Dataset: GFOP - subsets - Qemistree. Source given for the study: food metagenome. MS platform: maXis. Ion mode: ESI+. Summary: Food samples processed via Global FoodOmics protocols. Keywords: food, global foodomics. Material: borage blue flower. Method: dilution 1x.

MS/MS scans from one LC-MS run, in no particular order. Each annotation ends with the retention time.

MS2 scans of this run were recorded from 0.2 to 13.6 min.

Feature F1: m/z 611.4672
Large [33-100%] at m/z 335.258 [C21H35O3+] 611.467 [precursor].
Medium [8-33%] at m/z 95.086 [C7H11+] 107.087 109.102 [C8H13+] 119.085 [C9H11+] 121.102 [C9H13+] 131.085 [C10H11+] 133.102 [C10H13+] 135.116 145.100 147.117 [C11H15+] 149.133 [C11H17+] 159.118 [C12H15+] 161.134 171.116 173.134 175.149 [C13H19+] 187.148 241.195 259.207 [C18H27O+] 260.212 261.223 [C18H29O+] 333.244 [C21H33O3+] 336.262 519.419 593.456 594.460.
Feature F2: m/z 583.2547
Large [33-100%] at m/z 432.159.
Medium [8-33%] at m/z 164.109 388.167 404.162 414.147 433.159 541.244 [C24H30FN10O4+ (loss of C2H2O)] 565.246 [C26H30FN10O4+ (loss of H2O)] 583.260 [precursor].
Small [0-8%] at m/z 251.110 285.123 297.125 303.133 359.129 370.158 386.159 412.160 420.157 432.015 542.244 558.023.
Feature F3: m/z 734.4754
Large [33-100%] at m/z 593.457 594.461.
Medium [8-33%] at m/z 161.132 335.256 595.466.
Small [0-8%] at m/z 95.086 105.070 119.083 133.101 145.102 149.131 159.119 302.250 [C20H32NO+] 304.268 333.243 [C21H33O3+] 336.267 605.540.
Feature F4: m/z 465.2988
Large [33-100%] at m/z 339.290 [C21H39O3+].
Medium [8-33%] at m/z 183.044 340.293.
Small [0-8%] at m/z 81.071 83.086 [C6H11+] 95.086 [C7H11+] 97.102 98.985 [H4O4P+] 107.086 109.103 121.102 [C9H13+] 123.115 127.013 135.119 149.136 153.128 155.009 163.154 201.052 247.241 265.254 [C18H33O+] 339.189 341.293.
Feature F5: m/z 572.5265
Large [33-100%] at m/z 264.270 [C18H34N+] 282.280 [C18H36NO+] 300.290 [C18H38NO2+] 554.516 [C34H68NO4+ (loss of H2O)].
Medium [8-33%] at m/z 252.269 [C17H34N+] 265.256 270.281 [C17H36NO+] 272.258 283.283 301.295 536.506 [C34H66NO3+ (loss of 2 H2O)] 555.523 572.525 [precursor].
Small [0-8%] at m/z 83.086 95.085 135.119 247.242 254.289 255.294 266.258 318.299 518.491 519.498 537.507 556.523 570.720.
Feature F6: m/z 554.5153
Large [33-100%] at m/z 262.254 [C18H32N+] 280.264 [C18H34NO+] 298.275 [C18H36NO2+] 536.504 [C34H66NO3+ (loss of H2O)].
Medium [8-33%] at m/z 250.254 [C17H32N+] 256.266 [C16H34NO+] 263.257 281.269 299.278 316.287 [C18H38NO3+] 518.499 537.512 551.633.
Small [0-8%] at m/z 79.055 81.070 [C6H9+] 109.100 119.084 121.101 [C9H13+] 133.102 [C10H13+] 233.231 245.227 [C18H29+] 317.296 519.498 536.438 538.511 551.354 552.366 554.518 [precursor].
Feature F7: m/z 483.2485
Large [33-100%] at m/z 148.997 [C2H7NaO4P+] 335.259 [C21H35O3+] 483.246 [precursor].
Medium [8-33%] at m/z 109.101 [C8H13+] 121.100 135.117 [C10H15+] 218.993 313.274 [C19H37O3+] 336.262 357.240.
Small [0-8%] at m/z 95.085 [C7H11+] 119.084 149.134 [C11H17+] 167.010 [C2H9NaO5P+] 335.199 375.248.
Feature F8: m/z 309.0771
Large [33-100%] at m/z 221.061 [C15H9O2+ (loss of C3H4O3)] 249.056 [C16H9O3+ (loss of C2H4O2)] 309.076 [precursor].
Medium [8-33%] at m/z 127.038 220.054 235.076 [C16H11O2+ (loss of C2H2O3)] 245.033 250.062 263.074 266.057 [C16H10O4+•] 281.081 [C17H13O4+ (loss of CO)] 299.093.
Small [0-8%] at m/z 95.082 137.063 222.061 227.023 236.080 237.054 238.063 248.045 267.059 290.120 294.053 295.059.
Feature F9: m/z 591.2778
Large [33-100%] at m/z 591.279 [precursor].
Medium [8-33%] at m/z 289.055 [C9H14NaO9+] 547.287.
Small [0-8%] at m/z 125.060 [C7H9O2+] 149.133 [C11H17+] 161.096 185.044 [C8H9O5+] 227.057 243.047 [C8H12NaO7+] 245.064 [C8H14NaO7+] 271.041 285.222 286.224 287.040 290.054 325.209 419.217 420.227 444.211 461.218 479.235 505.281 529.273 545.267 548.301 549.299 573.266 589.256.
Feature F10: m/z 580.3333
Large [33-100%] at m/z 314.270 [C18H36NO3+] 332.281 [C18H38NO4+] 580.335 [precursor].
Medium [8-33%] at m/z 127.038 278.248 [C18H32NO+] 296.260 [C18H34NO2+] 315.273 333.282.
Small [0-8%] at m/z 60.048 85.029 97.029 99.046 109.030 121.031 123.118 145.046 243.213 279.257 295.062 [C17H11O5+] 296.065 297.262 310.114 [C11H20NO9+] 334.284 337.104 338.271 374.295 536.341 562.325.
Feature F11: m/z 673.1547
Large [33-100%] at m/z 163.039 [C9H7O3+].
Medium [8-33%] at m/z 145.027 164.044 285.077 [C16H13O5+] 295.060 [C17H11O5+] 313.069 493.119 494.120.
Small [0-8%] at m/z 249.057 [C16H9O3+] 267.066 [C16H11O4+] 297.075 314.083 405.106 429.097 [C25H17O7+] 447.104 611.266.
Feature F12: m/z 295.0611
Large [33-100%] at m/z 221.061 [C15H9O2+ (loss of C2H2O3)] 249.055 [C16H9O3+ (loss of CH2O2)].
Medium [8-33%] at m/z 222.063 267.065 [C16H11O4+ (loss of CO)] 295.061 [precursor].
Small [0-8%] at m/z 165.071 [C13H9+] 193.065 250.060 285.076.
Feature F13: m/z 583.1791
Large [33-100%] at m/z 583.178 [precursor].
Medium [8-33%] at m/z 439.138 521.178 [C24H20F3N10O+ (loss of CH2O3)] 522.183.
Small [0-8%] at m/z 91.054 [C7H7+] 147.043 148.048 180.089 185.042 269.066 347.049 357.132 419.128 421.127 422.142 437.141 440.144 455.099 473.104 [C18H12F3N10O3+] 475.118 [C21H13F2N10O2+] 481.150 505.284 523.159 [C23H18F3N10O2+ (loss of C2H4O2)] 524.162 539.128 565.171 [C25H20F3N10O3+ (loss of H2O)] 581.250 581.320.
Feature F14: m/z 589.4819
Large [33-100%] at m/z 259.206 [C18H27O+] 313.274 [C19H37O3+].
Medium [8-33%] at m/z 121.102 [C9H13+] 135.118 [C10H15+] 147.117 [C11H15+] 161.134 [C12H17+] 175.148 [C13H19+] 231.212 [C17H27+] 241.195 [C18H25+] 260.209 314.279 333.242.
Small [0-8%] at m/z 119.086 [C9H11+] 133.102 [C10H13+] 145.102 [C11H13+] 149.135 159.119 162.137 163.148 173.134 185.134 231.175 [C16H23O+] 239.236 242.200 257.250 [C16H33O2+] 334.249 571.474 [C37H63O4+ (loss of H2O)] 589.484 [precursor].
Feature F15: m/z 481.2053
Large [33-100%] at m/z 395.204 [C19H32NaO7+ (loss of C3H2O3)] 437.215 [C21H34NaO8+ (loss of CO2)] 481.205 [precursor].
Medium [8-33%] at m/z 233.152 [C13H22NaO2+] 429.182 438.220.
Small [0-8%] at m/z 109.101 135.116 175.149 193.161 211.169 227.052 234.156 237.029 271.042 [C9H12NaO8+] 275.162 309.140 327.149 377.195 [C19H30NaO6+] 396.208 411.168 [C20H27O9+ (loss of C2H7NaO)] 412.175 419.204 [C21H32NaO7+ (loss of CH2O3)] 430.181 435.201 [C21H32NaO8+ (loss of CH2O2)] 439.218 453.182 479.189.

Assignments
F1 (611.4672): Ion formula C39H63O5+; adduct and structure open. RT 9.3 min.
F2 (583.2547): Formula only (level 4): C26H31FN10O5, [M+H]+. RT 5.5 min.
F3 (734.4754): phosphatidylethanolamine; PE 36:7; C41H68NO8P; [M+H]+. Sum composition; the individual chains are not resolved. RT 9.4 min.
F4 (465.2988): C23H46O7P+; most likely C23H45O7P as [M+H]+. No structure assigned. RT 8.0 min.
Structure candidates for C23H45O7P [M+H]+, most likely first: CCCCCCCCC=CCCCCCCCC(=O)OCC(O)COP(=O)(O)OCC 0.48; CCCCCCCCC=CCCCCCCCC(=O)OCC(O)COP(=O)(OC)OC 0.19; other 0.33
F5 (572.5265): C34H70NO5+; most likely C34H69NO5 as [M+H]+. No structure assigned. RT 10.7 min.
F6 (554.5153): Ion formula C34H68NO4+; adduct and structure open. RT 10.7 min.
F7 (483.2485): C23H41NaO7P+; most likely C23H41O7P as [M+Na]+. No structure assigned. Class: Glycerophospholipids. RT 7.1 min.
Structure candidates for C23H41O7P [M+Na]+, most likely first: CCC=CCC=CCC=CCCCCCCCC(=O)OCC(O)COP(=O)(O)OCC 0.43; CCC=CCC=CCC=CCCCCCCCC(=O)OC(CO)COP(=O)(O)OCC (in silico) 0.03; other 0.54
F8 (309.0771): Ion formula C18H13O5+; adduct and structure open. RT 4.7 min.
F9 (591.2778): Ion formula C29H44NaO11+; adduct and structure open. Class: Prenol lipids. RT 5.3 min.
F10 (580.3333): C27H50NO12+; most likely C27H49NO12 as [M+H]+. No structure assigned. RT 4.6 min.
F11 (673.1547): C35H29O14+; most likely C35H28O14 as [M+H]+. No structure assigned. RT 5.2 min.
Structure candidates for C35H28O14 [M+H]+, most likely first: O=C(C=Cc1ccc(O)c(O)c1)OC(Cc1ccc(O)c2c1C(C(=O)OC=Cc1ccc(O)c(O)c1)C(c1ccc(O)c(O)c1)O2)C(=O)O (in silico) 0.11; other 0.89
F12 (295.0611): Ion formula C17H11O5+; adduct and structure open. RT 4.5 min.
F13 (583.1791): Formula C25H21F3N10O4 ([M+H]+), rings plus double bonds: 19. No structure assigned. RT 4.9 min.
F14 (589.4819): C37H65O5+; most likely C37H64O5 as [M+H]+. No structure assigned. RT 10.0 min.
F15 (481.2053): C22H34NaO10+; most likely C22H34O10 as [M+Na]+. No structure assigned. RT 4.3 min.
